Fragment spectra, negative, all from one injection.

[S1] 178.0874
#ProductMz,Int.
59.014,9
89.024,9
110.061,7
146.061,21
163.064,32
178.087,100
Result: Main product ions: 146.061 C9H8NO-, 59.014 C2H3O2-. Ion formula C10H12NO2-; adduct and structure open.

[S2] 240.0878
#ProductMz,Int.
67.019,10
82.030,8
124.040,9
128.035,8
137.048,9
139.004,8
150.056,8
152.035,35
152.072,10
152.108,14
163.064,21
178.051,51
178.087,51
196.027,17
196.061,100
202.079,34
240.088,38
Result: Fragments: 196.061 C9H10NO4-, 178.051 C9H8NO3-. Ion formula C11H14NO5-; adduct and structure open.

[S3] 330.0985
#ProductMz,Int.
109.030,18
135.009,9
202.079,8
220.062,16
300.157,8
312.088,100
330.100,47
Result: Fragments: 312.088 C17H14NO5-, 220.062 C11H10NO4-, 109.030 C6H5O2-. Likely formula C17H17NO6 ([M-H]-, ion C17H16NO6-).
Structure candidates for C17H17NO6 [M-H]-, most likely first: Cc1cc(O)c(C(=O)c2c(O)cccc2O)c(C(=O)NCCO)c1 (in silico) (0.10); other (0.90)

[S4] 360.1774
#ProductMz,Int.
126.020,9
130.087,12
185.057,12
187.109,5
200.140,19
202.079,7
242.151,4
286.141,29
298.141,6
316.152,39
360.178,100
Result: Fragment formulas: 316.152 C13H22N3O6-, 286.141 C12H20N3O5-, 200.140 C9H18N3O2-, 185.057 C7H9N2O4-, 130.087 C6H12NO2-, 126.020 C5H4NO3-. Ion formula C15H26N3O7-; adduct and structure open.

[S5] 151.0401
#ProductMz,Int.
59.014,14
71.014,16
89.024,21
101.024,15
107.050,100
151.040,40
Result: Peaks explained: 107.050 C7H7O-, 71.014 C3H3O2-. Ion formula C8H7O3-; adduct and structure open.
